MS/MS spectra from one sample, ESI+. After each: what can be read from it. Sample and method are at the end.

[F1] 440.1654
strong (>30%): 136.076 [C8H10NO+] 165.055 [C9H9O3+] 182.081 [C9H12NO3+] 206.067 [C7H12NO6+]
medium (5-30%): 70.065 [C4H8N+] 84.045 [C4H6NO+] 130.050 [C5H8NO3+] 178.072 202.086 [C12H12NO2+] 311.122 [C14H19N2O6+ (C5H7NO3 lost)]
Result: Ion C19H26N3O9+, likely [M+H]+ of C19H25N3O9; structure open. RT 47 s.
Ranked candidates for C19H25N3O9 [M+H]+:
- NC(CCC(=O)NC(CCC(=O)NC(Cc1ccc(O)cc1)C(=O)O)C(=O)O)C(=O)O (in silico) (0.15)
- NC(CCC(=O)NC(CCC(=O)O)C(=O)NC(Cc1ccc(O)cc1)C(=O)O)C(=O)O (in silico) (0.03)
- none of these (0.82)

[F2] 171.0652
strong (>30%): 111.044 [C6H7O2+ (C2H4O2 lost)] 139.039 [C7H7O3+ (CH4O lost)] 171.065 [C8H11O4+ (precursor)]
medium (5-30%): 79.054 [C6H7+ (C2H4O4 lost)] 83.049 [C5H7O+ (C3H4O3 lost)] 107.049 [C7H7O+ (CH2O2 + H2O lost)] 112.047 152.071
weak (<5%): 140.042 153.055
Result: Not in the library, but it fragments like 2,6-Dimethoxy-4-methylphenol (COc1cc(C)cc(OC)c1O) offset by +1.9793 = +O -CH2. Ion C8H11O4+, neutral C8H10O4. The scaffold is a hypothesis. RT 48 s.

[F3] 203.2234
strong (>30%): 112.112 129.139 [C7H17N2+ from *CCCCNCCCN]
medium (5-30%): 72.081 [C4H10N+ (C6H17N3 lost)] 84.044 84.081 [C5H10N+ (C5H17N3 lost)] 86.096 [C5H12N+ (C5H15N3 lost)] 126.055 132.102 156.102 203.223 [C10H27N4+ (precursor)]
Result: Best structure, with high confidence: Spermine, NCCCNCCCCNCCCN (C10H26N4, [M+H]+). RT 50 s.
Ranked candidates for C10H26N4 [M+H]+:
- Spermine, NCCCNCCCCNCCCN (0.93)
- none of these (0.07)

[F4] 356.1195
strong (>30%): 178.072 [C7H8N5O+ (C6H10O6 lost)] 224.078 [C8H10N5O3+ (C5H8O4 lost)]
medium (5-30%): 147.044 [C9H7O2+] 225.081
weak (<5%): 85.029 105.018 116.071 [C5H10NO2+] 127.039 [C6H7O3+] 163.039 179.077
Result: Ion C13H18N5O7+, likely [M+H]+ of C13H17N5O7; structure open. RT 51 s.
Ranked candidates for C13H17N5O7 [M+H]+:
- CC(Nc1nc(O)c2ncn(C3OC(CO)C(O)C3O)c2n1)C(=O)O (0.15)
- none of these (0.85)

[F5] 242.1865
strong (>30%): 225.160 [C12H21N2O2+ (NH3 lost)] 242.186 [C12H24N3O2+ (precursor)]
medium (5-30%): 84.081 [C5H10N+ (C7H14N2O2 lost)] 86.097 [C5H12N+ (C7H12N2O2 lost)] 111.044 [C6H7O2+ (C6H17N3 lost)] 141.102 [C7H13N2O+ (C5H11NO lost)] 154.086 [C8H12NO2+ (C4H12N2 lost)] 171.113 [C8H15N2O2+ (C4H9N lost)] 197.165 [C11H21N2O+ (CH3NO lost)] 226.163
Result: Tentative composition C12H24N3O2+. RT 52 s.
Ranked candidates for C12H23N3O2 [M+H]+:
- 3-(4-aminobutyl)-6-(2-methylpropyl)piperazine-2,5-dione, CC(C)CC1NC(=O)C(CCCCN)NC1=O (0.23)
- none of these (0.77)

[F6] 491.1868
strong (>30%): 132.044 [C8H6NO+] 150.055 [C8H8NO2+]
medium (5-30%): 70.065 [C4H8N+] 85.028 [C4H5O2+] 86.096 [C5H12N+] 110.060 [C6H8NO+] 133.048 145.049 [C6H9O4+] 168.066 [C8H10NO3+]
weak (<5%): 225.076 [C11H13O5+]
Result: Ion C20H31N2O12+, likely [M+NH4]+ of C20H27NO12; structure open. RT 53 s.

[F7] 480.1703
strong (>30%): 69.034 [C4H5O+] 85.029 [C4H5O2+] 87.044 [C4H7O2+] 97.028 [C5H5O2+] 115.039 [C5H7O3+] 133.050 [C5H9O4+] 169.049 [C8H9O4+] 188.070 [C11H10NO2+]
medium (5-30%): 70.065 205.098
Result: Ion formula C19H30NO13+; adduct and structure open. RT 54 s.

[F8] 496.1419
strong (>30%): 188.071 [C11H10NO2+] 496.143 [C20H27NNaO12+ (precursor)]
medium (5-30%): 70.065 [C4H8N+] 72.081 [C4H10N+] 110.071 146.060 [C9H8NO+] 189.074 195.065 [C10H11O4+] 205.097 367.112
Result: Ion C20H27NNaO12+, likely [M+Na]+ of C20H27NO12; structure open. This ion alone may not settle the call. RT 54 s.

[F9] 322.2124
strong (>30%): 177.055 [C10H9O3+ (C7H19N3 lost)] 322.212 [C17H28N3O3+ (precursor)]
medium (5-30%): 72.081 [C4H10N+] 144.081 [C10H10N+ (C7H18N2O3 lost)] 145.028 [C9H5O2+ (C8H23N3O lost)] 178.058 248.128 [C14H18NO3+ (C3H10N2 lost)] 261.084 303.133 305.186 [C17H25N2O3+ (NH3 lost)]
Result: Ion C17H28N3O3+, likely [M+H]+ of C17H27N3O3; structure open. RT 55 s.
Ranked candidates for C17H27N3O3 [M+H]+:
- COc1cc(C=CC(=O)NCCCCNCCCN)ccc1O (0.30)
- COc1cc(C=CC(=O)NCCCNCCCCN)ccc1O (in silico) (0.07)
- none of these (0.63)

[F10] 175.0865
strong (>30%): 118.065 [C8H8N+ (C2H3NO lost)] 130.065 [C9H8N+ (CH3NO lost)] 148.112 157.076 [C10H9N2+ (H2O lost)] 158.060 [C10H8NO+ (NH3 lost)] 175.086 [C10H11N2O+ (precursor)]
medium (5-30%): 70.065 [C4H8N+ (C6H3NO lost)] 125.002 144.081 158.080
Result: Ion formula C10H11N2O+; adduct and structure open. May be an in-source fragment. RT 55 s.

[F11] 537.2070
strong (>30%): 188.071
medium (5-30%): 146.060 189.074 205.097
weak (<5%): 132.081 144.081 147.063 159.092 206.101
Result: Unassigned. RT 56 s.

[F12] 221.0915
strong (>30%): 134.060 [C8H8NO+ (C3H5NO2 lost)] 158.060 [C10H8NO+ (CH5NO2 lost)] 175.087 [C10H11N2O+ (CH2O2 lost)] 221.092 [C11H13N2O3+ (precursor)]
medium (5-30%): 119.049 [C8H7O+ (C3H6N2O2 lost)] 130.065 [C9H8N+ (C2H5NO3 lost)] 157.076 [C10H9N2+ (CH2O2 + H2O lost)] 176.090 178.123 204.079
Result: Ion formula C11H13N2O3+; adduct and structure open. RT 57 s.

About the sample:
Species: Mus musculus
MS platform: Q Exactive
Preparation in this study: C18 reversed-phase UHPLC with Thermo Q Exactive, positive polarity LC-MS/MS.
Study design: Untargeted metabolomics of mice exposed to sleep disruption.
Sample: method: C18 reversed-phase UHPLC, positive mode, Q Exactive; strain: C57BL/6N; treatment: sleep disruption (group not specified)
Title: ONR MouseStudy
Tags: Sleep disruption
MassIVE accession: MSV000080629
